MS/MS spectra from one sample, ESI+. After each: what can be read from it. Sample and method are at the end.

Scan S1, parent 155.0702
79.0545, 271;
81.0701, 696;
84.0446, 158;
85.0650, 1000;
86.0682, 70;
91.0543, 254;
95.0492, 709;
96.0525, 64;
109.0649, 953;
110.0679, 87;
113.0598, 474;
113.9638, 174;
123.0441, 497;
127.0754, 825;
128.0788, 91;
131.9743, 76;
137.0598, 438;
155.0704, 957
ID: Ion formula C8H11O3+; adduct and structure open. Confidence 0.99. It comes off at 3.3 min.
Fragment ions: m/z 155.0704 C8H11O3+ (precursor); m/z 137.0598 C8H9O2+ (loss of H2O); m/z 127.0754 C7H11O2+ (loss of CO); m/z 123.0441 C7H7O2+ (loss of CH4O); m/z 113.0598 C6H9O2+ (loss of C2H2O); m/z 109.0649 C7H9O+ (loss of CH2O2); m/z 95.0492 C6H7O+ (loss of C2H4O2); m/z 91.0543 C7H7+ (loss of CH2O2 + H2O); m/z 85.0650 C5H9O+ (loss of C3H2O2); m/z 81.0701 C6H9+ (loss of C2H2O3); m/z 79.0545 C6H7+ (loss of C2H4O3)

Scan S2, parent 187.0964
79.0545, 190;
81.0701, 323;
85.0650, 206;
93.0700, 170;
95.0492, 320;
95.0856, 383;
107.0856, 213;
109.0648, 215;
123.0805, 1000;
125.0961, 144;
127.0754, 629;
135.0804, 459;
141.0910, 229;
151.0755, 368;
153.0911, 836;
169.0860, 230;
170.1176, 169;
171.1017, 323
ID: Ion formula C9H15O4+; adduct and structure open. Confidence 0.99. It comes off at 3.8 min.
Fragment ions: m/z 169.0860 C9H13O3+ (loss of H2O); m/z 151.0755 C9H11O2+ (loss of 2 H2O); m/z 141.0910 C8H13O2+ (loss of CH2O2); m/z 127.0754 C7H11O2+ (loss of C2H4O2); m/z 125.0961 C8H13O+ (loss of CH2O3); m/z 123.0805 C8H11O+ (loss of CH2O2 + H2O); m/z 109.0648 C7H9O+ (loss of C2H6O3); m/z 107.0856 C8H11+ (loss of CH4O4); m/z 95.0856 C7H11+ (loss of C2H4O4); m/z 95.0492 C6H7O+ (loss of C3H8O3); m/z 93.0700 C7H9+ (loss of C2H6O4); m/z 85.0650 C5H9O+; m/z 81.0701 C6H9+; m/z 79.0545 C6H7+

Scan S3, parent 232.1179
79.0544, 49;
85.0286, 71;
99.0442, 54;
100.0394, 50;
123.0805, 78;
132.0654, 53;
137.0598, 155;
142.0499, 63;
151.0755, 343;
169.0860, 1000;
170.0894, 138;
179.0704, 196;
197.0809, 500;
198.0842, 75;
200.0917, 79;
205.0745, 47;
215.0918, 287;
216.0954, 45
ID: C10H18NO5+; most likely C10H14O5 as [M+NH4]+. No structure assigned. Confidence 0.94. It comes off at 3.1 min.
Fragment ions: m/z 215.0918 C10H15O5+ (loss of NH3); m/z 200.0917 C9H14NO4+ (loss of CH4O); m/z 197.0809 C10H13O4+ (loss of H2O + NH3); m/z 179.0704 C10H11O3+ (loss of 2 H2O + NH3); m/z 169.0860 C9H13O3+ (loss of CH5NO2); m/z 151.0755 C9H11O2+ (loss of CH7NO3); m/z 137.0598 C8H9O2+ (loss of C2H9NO3); m/z 123.0805 C8H11O+; m/z 99.0442 C5H7O2+; m/z 85.0286 C4H5O2+; m/z 79.0544 C6H7+

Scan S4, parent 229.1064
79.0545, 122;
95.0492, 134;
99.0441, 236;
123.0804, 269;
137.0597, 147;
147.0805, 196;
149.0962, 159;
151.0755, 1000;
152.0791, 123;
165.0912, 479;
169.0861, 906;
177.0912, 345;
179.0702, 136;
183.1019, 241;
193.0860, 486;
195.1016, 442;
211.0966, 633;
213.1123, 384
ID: Ion formula C11H17O5+; adduct and structure open. Confidence 1.00. It comes off at 3.7 min.
Fragment ions: m/z 211.0966 C11H15O4+ (loss of H2O); m/z 193.0860 C11H13O3+ (loss of 2 H2O); m/z 183.1019 C10H15O3+ (loss of CH2O2); m/z 179.0702 C10H11O3+ (loss of CH6O2); m/z 169.0861 C9H13O3+ (loss of C2H4O2); m/z 165.0912 C10H13O2+ (loss of CH2O2 + H2O); m/z 151.0755 C9H11O2+ (loss of C2H6O3); m/z 149.0962 C10H13O+ (loss of CH4O4); m/z 147.0805 C10H11O+ (loss of CH6O4); m/z 137.0597 C8H9O2+ (loss of C3H8O3); m/z 123.0804 C8H11O+; m/z 99.0441 C5H7O2+; m/z 95.0492 C6H7O+; m/z 79.0545 C6H7+

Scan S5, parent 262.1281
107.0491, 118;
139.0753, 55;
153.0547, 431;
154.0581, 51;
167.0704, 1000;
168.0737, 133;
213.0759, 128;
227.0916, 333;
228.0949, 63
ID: C11H20NO6+; most likely C11H16O6 as [M+NH4]+. No structure assigned. Confidence 0.98. It comes off at 3.9 min.
Fragment ions: m/z 227.0916 C11H15O5+ (loss of H2O + NH3); m/z 213.0759 C10H13O5+ (loss of CH7NO); m/z 167.0704 C9H11O3+ (loss of C2H9NO3); m/z 153.0547 C8H9O3+; m/z 139.0753 C8H11O2+; m/z 107.0491 C7H7O+

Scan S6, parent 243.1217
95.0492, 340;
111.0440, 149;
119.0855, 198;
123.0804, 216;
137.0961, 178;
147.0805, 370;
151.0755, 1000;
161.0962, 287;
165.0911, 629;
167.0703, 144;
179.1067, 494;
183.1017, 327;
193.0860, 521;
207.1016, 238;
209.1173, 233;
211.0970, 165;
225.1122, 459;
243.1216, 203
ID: C12H19O5+; most likely C12H18O5 as [M+H]+. No structure assigned. Confidence 0.87. It comes off at 4.1 min.
Fragment ions: m/z 243.1216 C12H19O5+ (precursor); m/z 225.1122 C12H17O4+ (loss of H2O); m/z 211.0970 C11H15O4+ (loss of CH4O); m/z 207.1016 C12H15O3+ (loss of 2 H2O); m/z 193.0860 C11H13O3+ (loss of CH6O2); m/z 183.1017 C10H15O3+ (loss of C2H4O2); m/z 179.1067 C11H15O2+ (loss of CH2O2 + H2O); m/z 167.0703 C9H11O3+ (loss of C3H8O2); m/z 165.0911 C10H13O2+ (loss of C2H6O3); m/z 161.0962 C11H13O+ (loss of CH6O4); m/z 151.0755 C9H11O2+ (loss of C3H8O3); m/z 147.0805 C10H11O+ (loss of C2H8O4); m/z 137.0961 C9H13O+; m/z 123.0804 C8H11O+; m/z 119.0855 C9H11+; m/z 111.0440 C6H7O2+; m/z 95.0492 C6H7O+

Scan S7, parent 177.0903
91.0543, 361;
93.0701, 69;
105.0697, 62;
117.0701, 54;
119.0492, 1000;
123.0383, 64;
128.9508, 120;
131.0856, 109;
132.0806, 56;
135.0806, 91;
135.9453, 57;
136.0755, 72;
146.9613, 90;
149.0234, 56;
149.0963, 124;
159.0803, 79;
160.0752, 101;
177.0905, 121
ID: Ion formula C11H13O2+; adduct and structure open. May be an in-source fragment. Confidence 1.00. It comes off at 3.9 min.
Fragment ions: m/z 177.0905 C11H13O2+ (precursor); m/z 159.0803 C11H11O+ (loss of H2O); m/z 149.0963 C10H13O+ (loss of CO); m/z 135.0806 C9H11O+ (loss of C2H2O); m/z 131.0856 C10H11+ (loss of CH2O2); m/z 119.0492 C8H7O+ (loss of C3H6O); m/z 117.0701 C9H9+ (loss of C2H4O2); m/z 105.0697 C8H9+ (loss of C3H4O2); m/z 93.0701 C7H9+ (loss of C4H4O2); m/z 91.0543 C7H7+ (loss of C4H6O2)

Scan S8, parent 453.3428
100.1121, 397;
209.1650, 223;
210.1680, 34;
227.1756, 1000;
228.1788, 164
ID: Ion formula C24H45N4O4+; adduct and structure open. Confidence 0.91. It comes off at 2.8 min.
Fragment ions: m/z 227.1756 C12H23N2O2+; m/z 209.1650 C12H21N2O+; m/z 100.1121 C6H14N+

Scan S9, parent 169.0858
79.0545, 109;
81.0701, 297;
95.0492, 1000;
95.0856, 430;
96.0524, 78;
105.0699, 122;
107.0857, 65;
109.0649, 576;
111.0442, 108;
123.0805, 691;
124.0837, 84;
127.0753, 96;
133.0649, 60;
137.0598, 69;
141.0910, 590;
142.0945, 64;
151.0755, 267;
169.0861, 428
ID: Ion formula C9H13O3+; adduct and structure open. Confidence 1.00. It comes off at 3.4 min.
Fragment ions: m/z 169.0861 C9H13O3+ (precursor); m/z 151.0755 C9H11O2+ (loss of H2O); m/z 141.0910 C8H13O2+ (loss of CO); m/z 137.0598 C8H9O2+ (loss of CH4O); m/z 133.0649 C9H9O+ (loss of 2 H2O); m/z 127.0753 C7H11O2+ (loss of C2H2O); m/z 123.0805 C8H11O+ (loss of CH2O2); m/z 111.0442 C6H7O2+ (loss of C3H6O); m/z 109.0649 C7H9O+ (loss of C2H4O2); m/z 107.0857 C8H11+ (loss of CH2O3); m/z 105.0699 C8H9+ (loss of CH2O2 + H2O); m/z 95.0856 C7H11+ (loss of C2H2O3); m/z 95.0492 C6H7O+ (loss of C3H6O2); m/z 81.0701 C6H9+ (loss of C3H4O3); m/z 79.0545 C6H7+ (loss of C3H6O3)

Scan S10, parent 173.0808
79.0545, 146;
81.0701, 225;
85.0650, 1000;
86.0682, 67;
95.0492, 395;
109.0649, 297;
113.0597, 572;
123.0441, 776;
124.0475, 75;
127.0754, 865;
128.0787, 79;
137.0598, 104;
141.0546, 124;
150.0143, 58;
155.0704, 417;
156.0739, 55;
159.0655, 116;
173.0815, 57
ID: Ion formula C8H13O4+; adduct and structure open. Confidence 1.00. It comes off at 3.4 min.
Fragment ions: m/z 173.0815 C8H13O4+ (precursor); m/z 159.0655 C7H11O4+ (loss of CH2); m/z 155.0704 C8H11O3+ (loss of H2O); m/z 141.0546 C7H9O3+ (loss of CH4O); m/z 137.0598 C8H9O2+ (loss of 2 H2O); m/z 127.0754 C7H11O2+ (loss of CH2O2); m/z 123.0441 C7H7O2+ (loss of CH6O2); m/z 113.0597 C6H9O2+ (loss of C2H4O2); m/z 109.0649 C7H9O+ (loss of CH2O2 + H2O); m/z 95.0492 C6H7O+ (loss of C2H6O3); m/z 85.0650 C5H9O+ (loss of C3H4O3); m/z 81.0701 C6H9+ (loss of C2H4O4); m/z 79.0545 C6H7+ (loss of C2H6O4)

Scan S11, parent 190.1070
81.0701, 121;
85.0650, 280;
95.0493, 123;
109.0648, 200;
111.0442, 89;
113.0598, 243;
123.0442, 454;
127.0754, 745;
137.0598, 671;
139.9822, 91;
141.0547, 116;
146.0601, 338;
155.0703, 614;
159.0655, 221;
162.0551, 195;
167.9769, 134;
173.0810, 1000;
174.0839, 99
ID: Ion formula C8H16NO4+; adduct and structure open. Confidence 1.00. It comes off at 2.8 min.
Fragment ions: m/z 173.0810 C8H13O4+ (loss of NH3); m/z 159.0655 C7H11O4+ (loss of CH5N); m/z 155.0703 C8H11O3+ (loss of H2O + NH3); m/z 141.0547 C7H9O3+ (loss of CH7NO); m/z 137.0598 C8H9O2+ (loss of 2 H2O + NH3); m/z 127.0754 C7H11O2+ (loss of CH5NO2); m/z 123.0442 C7H7O2+ (loss of CH9NO2); m/z 113.0598 C6H9O2+ (loss of C2H7NO2); m/z 111.0442 C6H7O2+ (loss of C2H9NO2); m/z 109.0648 C7H9O+ (loss of CH7NO3); m/z 95.0493 C6H7O+ (loss of C2H9NO3); m/z 85.0650 C5H9O+; m/z 81.0701 C6H9+

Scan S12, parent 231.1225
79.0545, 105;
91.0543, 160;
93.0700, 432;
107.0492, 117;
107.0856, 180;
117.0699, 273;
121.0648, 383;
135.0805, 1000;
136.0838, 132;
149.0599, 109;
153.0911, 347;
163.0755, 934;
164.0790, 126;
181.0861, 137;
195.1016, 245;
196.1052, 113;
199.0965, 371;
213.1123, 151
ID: C11H19O5+; most likely C11H18O5 as [M+H]+. No structure assigned. Confidence 0.84. It comes off at 4.1 min.
Fragment ions: m/z 213.1123 C11H17O4+ (loss of H2O); m/z 199.0965 C10H15O4+ (loss of CH4O); m/z 195.1016 C11H15O3+ (loss of 2 H2O); m/z 181.0861 C10H13O3+ (loss of CH6O2); m/z 163.0755 C10H11O2+ (loss of CH8O3); m/z 153.0911 C9H13O2+ (loss of C2H6O3); m/z 149.0599 C9H9O2+ (loss of C2H10O3); m/z 135.0805 C9H11O+ (loss of C2H8O4); m/z 121.0648 C8H9O+; m/z 117.0699 C9H9+; m/z 107.0856 C8H11+; m/z 107.0492 C7H7O+; m/z 93.0700 C7H9+; m/z 91.0543 C7H7+; m/z 79.0545 C6H7+

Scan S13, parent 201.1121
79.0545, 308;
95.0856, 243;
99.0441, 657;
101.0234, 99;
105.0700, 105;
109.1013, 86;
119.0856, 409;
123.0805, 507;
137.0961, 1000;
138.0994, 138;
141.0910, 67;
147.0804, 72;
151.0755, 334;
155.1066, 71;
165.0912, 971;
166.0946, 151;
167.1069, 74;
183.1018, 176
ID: Ion formula C10H17O4+; adduct and structure open. May be an in-source fragment. Confidence 1.00. It comes off at 4.0 min.
Fragment ions: m/z 183.1018 C10H15O3+ (loss of H2O); m/z 165.0912 C10H13O2+ (loss of 2 H2O); m/z 155.1066 C9H15O2+ (loss of CH2O2); m/z 151.0755 C9H11O2+ (loss of CH6O2); m/z 147.0804 C10H11O+ (loss of 3 H2O); m/z 141.0910 C8H13O2+ (loss of C2H4O2); m/z 137.0961 C9H13O+ (loss of CH2O2 + H2O); m/z 123.0805 C8H11O+ (loss of C2H6O3); m/z 119.0856 C9H11+ (loss of CH6O4); m/z 109.1013 C8H13+ (loss of C2H4O4); m/z 105.0700 C8H9+ (loss of C2H8O4); m/z 101.0234 C4H5O3+; m/z 99.0441 C5H7O2+; m/z 95.0856 C7H11+; m/z 79.0545 C6H7+

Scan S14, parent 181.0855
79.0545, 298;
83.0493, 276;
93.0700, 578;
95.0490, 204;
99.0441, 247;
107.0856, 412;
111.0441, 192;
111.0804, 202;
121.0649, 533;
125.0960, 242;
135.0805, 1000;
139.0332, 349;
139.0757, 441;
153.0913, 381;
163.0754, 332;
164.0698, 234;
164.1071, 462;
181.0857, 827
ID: Ion formula C10H13O3+; adduct and structure open. Confidence 0.99. It comes off at 3.1 min.
Fragment ions: m/z 181.0857 C10H13O3+ (precursor); m/z 163.0754 C10H11O2+ (loss of H2O); m/z 153.0913 C9H13O2+ (loss of CO); m/z 139.0757 C8H11O2+ (loss of C2H2O); m/z 135.0805 C9H11O+ (loss of CH2O2); m/z 125.0960 C8H13O+ (loss of C2O2); m/z 121.0649 C8H9O+ (loss of C2H4O2); m/z 111.0804 C7H11O+ (loss of C3H2O2); m/z 111.0441 C6H7O2+ (loss of C4H6O); m/z 107.0856 C8H11+ (loss of C2H2O3); m/z 99.0441 C5H7O2+ (loss of C5H6O); m/z 95.0490 C6H7O+ (loss of C4H6O2); m/z 93.0700 C7H9+ (loss of C3H4O3); m/z 83.0493 C5H7O+ (loss of C5H6O2); m/z 79.0545 C6H7+

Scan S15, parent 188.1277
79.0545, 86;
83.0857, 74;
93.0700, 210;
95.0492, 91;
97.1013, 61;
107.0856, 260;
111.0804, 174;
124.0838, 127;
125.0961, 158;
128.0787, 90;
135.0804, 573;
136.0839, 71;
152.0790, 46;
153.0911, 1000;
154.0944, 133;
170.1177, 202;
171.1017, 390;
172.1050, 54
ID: Ion formula C9H18NO3+; adduct and structure open. Confidence 1.00. It comes off at 3.8 min.
Fragment ions: m/z 171.1017 C9H15O3+ (loss of NH3); m/z 170.1177 C9H16NO2+ (loss of H2O); m/z 153.0911 C9H13O2+ (loss of H2O + NH3); m/z 135.0804 C9H11O+ (loss of 2 H2O + NH3); m/z 125.0961 C8H13O+ (loss of CH5NO2); m/z 111.0804 C7H11O+ (loss of C2H7NO2); m/z 107.0856 C8H11+ (loss of CH7NO3); m/z 97.1013 C7H13+ (loss of C2H5NO3); m/z 95.0492 C6H7O+ (loss of C3H11NO2); m/z 93.0700 C7H9+ (loss of C2H9NO3); m/z 83.0857 C6H11+; m/z 79.0545 C6H7+

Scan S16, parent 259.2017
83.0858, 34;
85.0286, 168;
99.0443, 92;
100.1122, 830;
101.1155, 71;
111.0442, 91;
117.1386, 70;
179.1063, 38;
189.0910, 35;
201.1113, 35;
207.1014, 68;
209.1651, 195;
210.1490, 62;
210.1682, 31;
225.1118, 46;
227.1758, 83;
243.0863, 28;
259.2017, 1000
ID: C13H27N2O3+; most likely C13H26N2O3 as [M+H]+. No structure assigned. Class: Fatty Acyls. Confidence 0.94. It comes off at 3.2 min.
Fragment ions: m/z 259.2017 C13H27N2O3+ (precursor); m/z 227.1758 C12H23N2O2+ (loss of CH4O); m/z 210.1490 C12H20NO2+ (loss of CH7NO); m/z 209.1651 C12H21N2O+ (loss of CH6O2); m/z 117.1386 C6H17N2+; m/z 111.0442 C6H7O2+; m/z 100.1122 C6H14N+; m/z 99.0443 C5H7O2+; m/z 85.0286 C4H5O2+; m/z 83.0858 C6H11+
Possible structures for C13H26N2O3 [M+H]+ (probability): methyl 6-(6-aminohexylamino)-6-oxohexanoate, COC(=O)CCCCC(=O)NCCCCCCN (0.45); 7-(6-aminohexylamino)-7-oxoheptanoic acid, NCCCCCCNC(=O)CCCCCC(=O)O (0.18); something else (0.37)

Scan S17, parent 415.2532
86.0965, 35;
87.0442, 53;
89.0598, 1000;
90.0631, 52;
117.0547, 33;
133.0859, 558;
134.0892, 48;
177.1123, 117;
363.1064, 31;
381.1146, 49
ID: C18H38O10, [M+H]+: Nonaethylene glycol or an isomer (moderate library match). C(O)COCCOCCOCCOCCOCCOCCOCCOCCO. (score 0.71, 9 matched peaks). It comes off at 3.8 min.
Fragment ions: m/z 177.1123 C8H17O4+; m/z 133.0859 C6H13O3+; m/z 89.0598 C4H9O2+; m/z 87.0442 C4H7O2+

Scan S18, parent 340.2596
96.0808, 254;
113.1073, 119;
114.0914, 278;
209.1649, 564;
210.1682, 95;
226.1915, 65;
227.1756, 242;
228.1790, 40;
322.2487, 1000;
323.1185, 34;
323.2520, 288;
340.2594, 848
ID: Ion formula C18H34N3O3+; adduct and structure open. Confidence 0.99. It comes off at 3.4 min.
Fragment ions: m/z 340.2594 C18H34N3O3+ (precursor); m/z 322.2487 C18H32N3O2+ (loss of H2O); m/z 227.1756 C12H23N2O2+; m/z 226.1915 C12H24N3O+; m/z 209.1649 C12H21N2O+; m/z 114.0914 C6H12NO+; m/z 113.1073 C6H13N2+; m/z 96.0808 C6H10N+

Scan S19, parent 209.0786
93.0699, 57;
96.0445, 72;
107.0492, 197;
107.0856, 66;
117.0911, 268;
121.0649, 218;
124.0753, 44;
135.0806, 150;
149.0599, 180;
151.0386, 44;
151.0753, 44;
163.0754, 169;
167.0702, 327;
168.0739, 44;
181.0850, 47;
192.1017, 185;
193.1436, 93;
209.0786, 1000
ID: C9H14NaO4+; most likely C9H14O4 as [M+Na]+. No structure assigned. Confidence 0.94. It comes off at 3.1 min.
Fragment ions: m/z 209.0786 C9H14NaO4+ (precursor); m/z 167.0702 C9H11O3+ (loss of H3NaO); m/z 151.0753 C9H11O2+ (loss of H3NaO2); m/z 149.0599 C9H9O2+ (loss of H5NaO2); m/z 135.0806 C9H11O+ (loss of H3NaO3); m/z 121.0649 C8H9O+ (loss of CH5NaO3); m/z 117.0911 C6H13O2+ (loss of C3HNaO2); m/z 107.0856 C8H11+; m/z 107.0492 C7H7O+; m/z 93.0699 C7H9+

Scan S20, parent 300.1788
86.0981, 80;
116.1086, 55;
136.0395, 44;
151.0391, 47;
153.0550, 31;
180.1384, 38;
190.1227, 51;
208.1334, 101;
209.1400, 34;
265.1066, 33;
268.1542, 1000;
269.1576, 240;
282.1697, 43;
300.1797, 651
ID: Ion formula C15H26NO5+; adduct and structure open. Confidence 1.00. It comes off at 3.7 min.
Fragment ions: m/z 300.1797 C15H26NO5+ (precursor); m/z 282.1697 C15H24NO4+ (loss of H2O); m/z 268.1542 C14H22NO4+ (loss of CH4O); m/z 208.1334 C12H18NO2+ (loss of C3H8O3); m/z 190.1227 C12H16NO+; m/z 151.0391 C8H7O3+; m/z 136.0395 C7H6NO2+

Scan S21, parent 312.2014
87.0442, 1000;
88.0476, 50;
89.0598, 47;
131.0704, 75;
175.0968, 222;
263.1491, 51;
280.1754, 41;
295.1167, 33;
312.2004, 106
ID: C13H30NO7+; most likely C13H26O7 as [M+NH4]+. No structure assigned. Class: Organooxygen compounds. Confidence 0.97. It comes off at 4.0 min.
Fragment ions: m/z 312.2004 C13H30NO7+ (precursor); m/z 280.1754 C12H26NO6+ (loss of CH4O); m/z 263.1491 C12H23O6+ (loss of CH7NO); m/z 131.0704 C6H11O3+; m/z 89.0598 C4H9O2+; m/z 87.0442 C4H7O2+
Possible structures for C13H26O7 [M+NH4]+ (probability): COCCOCCOCCOCCOCCOC(C)=O (0.18); 2-methoxy-1,4,7,10,13,16-hexaoxacyclooctadecane, COC1COCCOCCOCCOCCOCCO1 (0.07); COCCOCCOCCOCCOCCOCC=O (0.03); something else (0.72)

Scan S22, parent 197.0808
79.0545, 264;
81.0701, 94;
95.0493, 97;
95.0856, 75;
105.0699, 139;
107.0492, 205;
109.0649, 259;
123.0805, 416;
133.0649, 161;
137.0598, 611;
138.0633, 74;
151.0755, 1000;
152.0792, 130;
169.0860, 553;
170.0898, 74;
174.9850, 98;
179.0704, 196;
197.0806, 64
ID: Ion formula C10H13O4+; adduct and structure open. Confidence 1.00. It comes off at 3.1 min.
Fragment ions: m/z 197.0806 C10H13O4+ (precursor); m/z 179.0704 C10H11O3+ (loss of H2O); m/z 169.0860 C9H13O3+ (loss of CO); m/z 151.0755 C9H11O2+ (loss of CH2O2); m/z 137.0598 C8H9O2+ (loss of C2H4O2); m/z 133.0649 C9H9O+ (loss of CH2O2 + H2O); m/z 123.0805 C8H11O+ (loss of C2H2O3); m/z 109.0649 C7H9O+ (loss of C3H4O3); m/z 107.0492 C7H7O+ (loss of C3H6O3); m/z 105.0699 C8H9+ (loss of C2H4O4); m/z 95.0856 C7H11+; m/z 95.0493 C6H7O+; m/z 81.0701 C6H9+; m/z 79.0545 C6H7+

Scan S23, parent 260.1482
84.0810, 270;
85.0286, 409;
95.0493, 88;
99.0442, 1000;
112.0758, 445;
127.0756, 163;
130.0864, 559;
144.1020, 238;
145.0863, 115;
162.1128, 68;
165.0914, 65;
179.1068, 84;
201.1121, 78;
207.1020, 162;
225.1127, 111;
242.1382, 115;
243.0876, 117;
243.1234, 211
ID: [M+H]+ of CAR 5:1;O, C12H21NO5 (rule-based lipid annotation). It comes off at 3.3 min.
Fragment ions: m/z 243.1234 C12H19O5+ (loss of NH3); m/z 242.1382 C12H20NO4+ (loss of H2O); m/z 225.1127 C12H17O4+ (loss of H2O + NH3); m/z 207.1020 C12H15O3+ (loss of 2 H2O + NH3); m/z 201.1121 C10H17O4+ (loss of C2H5NO); m/z 179.1068 C11H15O2+ (loss of CH7NO3); m/z 165.0914 C10H13O2+ (loss of C2H9NO3); m/z 162.1128 C7H16NO3+ (loss of C5H6O2); m/z 145.0863 C7H13O3+; m/z 144.1020 C7H14NO2+; m/z 130.0864 C6H12NO2+; m/z 127.0756 C7H11O2+; m/z 112.0758 C6H10NO+; m/z 99.0442 C5H7O2+; m/z 95.0493 C6H7O+; m/z 85.0286 C4H5O2+; m/z 84.0810 C5H10N+

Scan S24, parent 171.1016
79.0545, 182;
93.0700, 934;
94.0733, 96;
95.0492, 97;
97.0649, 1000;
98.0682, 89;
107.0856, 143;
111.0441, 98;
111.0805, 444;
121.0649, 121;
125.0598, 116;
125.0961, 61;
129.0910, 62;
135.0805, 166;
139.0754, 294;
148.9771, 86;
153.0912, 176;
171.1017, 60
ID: Ion formula C9H15O3+; adduct and structure open. Confidence 0.99. It comes off at 3.5 min.
Fragment ions: m/z 171.1017 C9H15O3+ (precursor); m/z 153.0912 C9H13O2+ (loss of H2O); m/z 139.0754 C8H11O2+ (loss of CH4O); m/z 135.0805 C9H11O+ (loss of 2 H2O); m/z 129.0910 C7H13O2+ (loss of C2H2O); m/z 125.0961 C8H13O+ (loss of CH2O2); m/z 125.0598 C7H9O2+ (loss of C2H6O); m/z 121.0649 C8H9O+ (loss of CH6O2); m/z 111.0805 C7H11O+ (loss of C2H4O2); m/z 111.0441 C6H7O2+ (loss of C3H8O); m/z 107.0856 C8H11+ (loss of CH2O2 + H2O); m/z 97.0649 C6H9O+ (loss of C3H6O2); m/z 95.0492 C6H7O+ (loss of C3H8O2); m/z 93.0700 C7H9+ (loss of C2H6O3); m/z 79.0545 C6H7+ (loss of C3H8O3)

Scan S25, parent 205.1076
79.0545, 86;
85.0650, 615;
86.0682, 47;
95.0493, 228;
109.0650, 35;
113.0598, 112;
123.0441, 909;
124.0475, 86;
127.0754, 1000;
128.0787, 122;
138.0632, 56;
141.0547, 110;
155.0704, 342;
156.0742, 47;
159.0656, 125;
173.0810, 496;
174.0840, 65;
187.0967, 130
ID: C9H17O5+; most likely C9H16O5 as [M+H]+. No structure assigned. Confidence 0.93. It comes off at 4.1 min.
Fragment ions: m/z 187.0967 C9H15O4+ (loss of H2O); m/z 173.0810 C8H13O4+ (loss of CH4O); m/z 159.0656 C7H11O4+ (loss of C2H6O); m/z 155.0704 C8H11O3+ (loss of CH6O2); m/z 141.0547 C7H9O3+ (loss of C2H8O2); m/z 127.0754 C7H11O2+ (loss of C2H6O3); m/z 123.0441 C7H7O2+ (loss of C2H10O3); m/z 113.0598 C6H9O2+ (loss of C3H8O3); m/z 95.0493 C6H7O+; m/z 85.0650 C5H9O+; m/z 79.0545 C6H7+

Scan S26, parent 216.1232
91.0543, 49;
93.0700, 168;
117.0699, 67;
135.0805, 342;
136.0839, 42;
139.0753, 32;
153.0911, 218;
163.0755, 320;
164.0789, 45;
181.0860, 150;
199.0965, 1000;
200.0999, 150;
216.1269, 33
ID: C10H18NO4+; most likely C10H14O4 as [M+NH4]+. No structure assigned. Confidence 0.95. It comes off at 3.6 min.
Fragment ions: m/z 199.0965 C10H15O4+ (loss of NH3); m/z 181.0860 C10H13O3+ (loss of H2O + NH3); m/z 163.0755 C10H11O2+ (loss of 2 H2O + NH3); m/z 153.0911 C9H13O2+ (loss of CH5NO2); m/z 135.0805 C9H11O+ (loss of CH7NO3); m/z 117.0699 C9H9+ (loss of CH9NO4); m/z 93.0700 C7H9+; m/z 91.0543 C7H7+
Possible structures for C10H14O4 [M+NH4]+ (probability): 5-[2-(5-oxooxolan-2-yl)ethyl]oxolan-2-one, O=C1CCC(CCC2CCC(=O)O2)O1 (0.05); 5-methyl-5-[(5-oxooxolan-2-yl)methyl]oxolan-2-one, CC1(CC2CCC(=O)O2)CCC(=O)O1 (0.05); something else (0.90)

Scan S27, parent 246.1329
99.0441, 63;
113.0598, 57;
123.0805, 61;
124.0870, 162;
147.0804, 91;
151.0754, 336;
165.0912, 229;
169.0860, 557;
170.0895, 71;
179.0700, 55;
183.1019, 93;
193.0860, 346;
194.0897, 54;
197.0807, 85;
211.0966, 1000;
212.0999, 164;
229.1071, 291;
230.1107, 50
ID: C11H20NO5+; most likely C11H16O5 as [M+NH4]+. No structure assigned. Confidence 0.96. It comes off at 3.7 min.
Fragment ions: m/z 229.1071 C11H17O5+ (loss of NH3); m/z 211.0966 C11H15O4+ (loss of H2O + NH3); m/z 197.0807 C10H13O4+ (loss of CH7NO); m/z 193.0860 C11H13O3+ (loss of 2 H2O + NH3); m/z 183.1019 C10H15O3+ (loss of CH5NO2); m/z 179.0700 C10H11O3+ (loss of CH9NO2); m/z 169.0860 C9H13O3+ (loss of C2H7NO2); m/z 165.0912 C10H13O2+ (loss of CH7NO3); m/z 151.0754 C9H11O2+ (loss of C2H9NO3); m/z 147.0804 C10H11O+ (loss of CH9NO4); m/z 123.0805 C8H11O+; m/z 113.0598 C6H9O2+; m/z 99.0441 C5H7O2+

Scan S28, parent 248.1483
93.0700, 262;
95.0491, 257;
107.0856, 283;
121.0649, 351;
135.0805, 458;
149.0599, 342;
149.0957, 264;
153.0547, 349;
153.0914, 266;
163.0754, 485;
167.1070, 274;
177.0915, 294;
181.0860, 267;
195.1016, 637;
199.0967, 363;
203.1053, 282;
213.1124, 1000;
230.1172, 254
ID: Ion formula C11H22NO5+; adduct and structure open. Confidence 0.99. It comes off at 3.7 min.
Fragment ions: m/z 213.1124 C11H17O4+ (loss of H2O + NH3); m/z 199.0967 C10H15O4+ (loss of CH7NO); m/z 195.1016 C11H15O3+ (loss of 2 H2O + NH3); m/z 181.0860 C10H13O3+ (loss of CH9NO2); m/z 177.0915 C11H13O2+ (loss of H9NO3); m/z 167.1070 C10H15O2+ (loss of CH7NO3); m/z 163.0754 C10H11O2+ (loss of CH11NO3); m/z 153.0914 C9H13O2+ (loss of C2H9NO3); m/z 153.0547 C8H9O3+ (loss of C3H13NO2); m/z 149.0957 C10H13O+ (loss of CH9NO4); m/z 149.0599 C9H9O2+ (loss of C2H13NO3); m/z 135.0805 C9H11O+; m/z 121.0649 C8H9O+; m/z 107.0856 C8H11+; m/z 95.0491 C6H7O+; m/z 93.0700 C7H9+

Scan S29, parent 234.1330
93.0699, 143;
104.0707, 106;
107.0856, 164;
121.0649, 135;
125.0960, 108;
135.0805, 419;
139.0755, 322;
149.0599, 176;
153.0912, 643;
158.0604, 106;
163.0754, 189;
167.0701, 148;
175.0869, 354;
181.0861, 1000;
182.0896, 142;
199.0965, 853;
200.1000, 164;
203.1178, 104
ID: C10H20NO5+; most likely C10H16O5 as [M+NH4]+. No structure assigned. Confidence 0.95. It comes off at 3.0 min.
Fragment ions: m/z 199.0965 C10H15O4+ (loss of H2O + NH3); m/z 181.0861 C10H13O3+ (loss of 2 H2O + NH3); m/z 167.0701 C9H11O3+ (loss of CH9NO2); m/z 163.0754 C10H11O2+ (loss of H9NO3); m/z 153.0912 C9H13O2+ (loss of CH7NO3); m/z 149.0599 C9H9O2+ (loss of CH11NO3); m/z 139.0755 C8H11O2+ (loss of C2H9NO3); m/z 135.0805 C9H11O+ (loss of CH9NO4); m/z 125.0960 C8H13O+; m/z 121.0649 C8H9O+; m/z 107.0856 C8H11+; m/z 93.0699 C7H9+

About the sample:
Source given for the study: environmental samples
Acquired on: Q Exactive
Preparation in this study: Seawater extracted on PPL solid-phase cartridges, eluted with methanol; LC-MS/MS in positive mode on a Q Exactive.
Material: seawater dissolved organic matter
Method: positive mode
Extract: PPL solid-phase extraction
Title: Marine DOM Hawaii K-Bay Survey
